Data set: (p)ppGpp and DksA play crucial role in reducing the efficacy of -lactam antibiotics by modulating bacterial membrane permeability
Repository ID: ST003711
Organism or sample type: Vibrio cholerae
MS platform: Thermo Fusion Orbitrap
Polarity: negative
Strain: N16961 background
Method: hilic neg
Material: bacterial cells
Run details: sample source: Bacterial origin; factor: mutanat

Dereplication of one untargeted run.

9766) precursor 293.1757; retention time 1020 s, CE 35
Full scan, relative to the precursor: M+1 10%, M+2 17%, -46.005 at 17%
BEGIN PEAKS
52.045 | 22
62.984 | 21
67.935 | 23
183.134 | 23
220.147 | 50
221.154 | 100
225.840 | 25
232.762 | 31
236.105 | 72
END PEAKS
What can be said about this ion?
Ion formula C17H25O4-; adduct and structure open. (p = 0.97).
Peak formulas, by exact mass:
m/z 220.147 C14H20O2-•
m/z 221.154 C14H21O2-
m/z 236.105 C13H16O4-•

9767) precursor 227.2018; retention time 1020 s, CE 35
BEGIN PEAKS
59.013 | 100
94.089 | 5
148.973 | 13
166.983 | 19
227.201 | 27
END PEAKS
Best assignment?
Ion formula C14H27O2-; adduct and structure open. Class: Fatty Acyls. (p = 1.00).
Peak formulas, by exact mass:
m/z 59.013 C2H3O2-
m/z 227.201 C14H27O2- precursor

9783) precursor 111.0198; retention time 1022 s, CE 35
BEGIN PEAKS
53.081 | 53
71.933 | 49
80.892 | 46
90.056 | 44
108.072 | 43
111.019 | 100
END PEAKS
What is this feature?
Not annotated.

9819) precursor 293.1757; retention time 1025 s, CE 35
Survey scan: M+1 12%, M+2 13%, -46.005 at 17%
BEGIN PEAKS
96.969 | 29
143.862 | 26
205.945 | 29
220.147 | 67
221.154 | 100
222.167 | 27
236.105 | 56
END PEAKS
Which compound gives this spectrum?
Ion formula C17H25O4-; adduct and structure open. (p = 1.00).
Peak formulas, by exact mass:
m/z 220.147 C14H20O2-•
m/z 221.154 C14H21O2-
m/z 236.105 C13H16O4-•

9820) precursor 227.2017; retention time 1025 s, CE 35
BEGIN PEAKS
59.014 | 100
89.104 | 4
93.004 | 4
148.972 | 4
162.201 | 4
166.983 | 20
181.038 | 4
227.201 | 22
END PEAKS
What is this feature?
Ion formula C14H27O2-; adduct and structure open. Class: Fatty Acyls. (p = 1.00).
Peak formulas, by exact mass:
m/z 59.014 C2H3O2-
m/z 227.201 C14H27O2- precursor

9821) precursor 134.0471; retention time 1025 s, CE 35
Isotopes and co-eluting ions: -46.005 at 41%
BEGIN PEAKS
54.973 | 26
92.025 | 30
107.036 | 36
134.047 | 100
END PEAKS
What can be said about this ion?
Ion formula C5H4N5-; adduct and structure open. (p = 1.00).
Peak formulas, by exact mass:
m/z 92.025 C4H2N3-
m/z 107.036 C4H3N4-
m/z 134.047 C5H4N5- precursor

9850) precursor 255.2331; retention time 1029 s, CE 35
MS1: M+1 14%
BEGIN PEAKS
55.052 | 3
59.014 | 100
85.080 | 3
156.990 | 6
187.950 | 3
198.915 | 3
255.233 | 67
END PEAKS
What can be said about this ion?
Ion formula C16H31O2-; adduct and structure open. (p = 1.00).
Possible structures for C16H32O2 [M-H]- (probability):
Tetradecyl acetate, CCCCCCCCCCCCCCOC(C)=O (15%)
tetradecan-2-yl acetate, CCCCCCCCCCCCC(C)OC(C)=O (5%)
tetradecan-5-yl acetate, CCCCCCCCCC(CCCC)OC(C)=O (3%)
tetradecan-6-yl acetate, CCCCCCCCC(CCCCC)OC(C)=O (3%)
not listed (74%)
Peak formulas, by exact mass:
m/z 59.014 C2H3O2-
m/z 255.233 C16H31O2- precursor

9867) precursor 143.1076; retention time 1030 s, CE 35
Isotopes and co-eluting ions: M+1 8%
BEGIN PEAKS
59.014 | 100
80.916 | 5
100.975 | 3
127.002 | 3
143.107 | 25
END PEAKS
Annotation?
Ion formula C8H15O2-; adduct and structure open. (p = 0.99).
Peak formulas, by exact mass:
m/z 59.014 C2H3O2-
m/z 143.107 C8H15O2- precursor

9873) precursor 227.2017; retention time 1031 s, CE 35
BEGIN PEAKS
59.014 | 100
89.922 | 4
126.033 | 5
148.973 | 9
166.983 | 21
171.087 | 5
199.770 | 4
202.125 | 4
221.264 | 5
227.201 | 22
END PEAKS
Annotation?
Ion formula C14H27O2-; adduct and structure open. Class: Fatty Acyls. (p = 1.00).
Peak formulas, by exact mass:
m/z 59.014 C2H3O2-
m/z 227.201 C14H27O2- precursor

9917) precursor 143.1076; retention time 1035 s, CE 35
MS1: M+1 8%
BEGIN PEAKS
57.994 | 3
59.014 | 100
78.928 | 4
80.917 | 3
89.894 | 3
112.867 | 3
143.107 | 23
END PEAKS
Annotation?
Likely formula C8H16O2 ([M-H]-, ion C8H15O2-). (p = 0.95).
Possible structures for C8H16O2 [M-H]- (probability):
Hexyl acetate, CCCCCCOC(C)=O (25%)
not listed (75%)
Peak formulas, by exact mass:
m/z 59.014 C2H3O2-
m/z 143.107 C8H15O2- precursor

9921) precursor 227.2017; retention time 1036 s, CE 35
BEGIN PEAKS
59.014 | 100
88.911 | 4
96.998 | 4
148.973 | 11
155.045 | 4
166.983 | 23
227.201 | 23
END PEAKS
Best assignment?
Ion formula C14H27O2-; adduct and structure open. Class: Fatty Acyls. (p = 1.00).
Peak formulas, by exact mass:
m/z 59.014 C2H3O2-
m/z 227.201 C14H27O2- precursor

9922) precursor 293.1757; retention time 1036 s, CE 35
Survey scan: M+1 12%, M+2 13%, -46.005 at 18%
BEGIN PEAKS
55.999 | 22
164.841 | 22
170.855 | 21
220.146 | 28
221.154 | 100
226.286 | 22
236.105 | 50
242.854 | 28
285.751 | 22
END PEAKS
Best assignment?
Ion formula C17H25O4-; adduct and structure open. (p = 0.97).
Peak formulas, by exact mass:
m/z 220.146 C14H20O2-•
m/z 221.154 C14H21O2-
m/z 236.105 C13H16O4-•
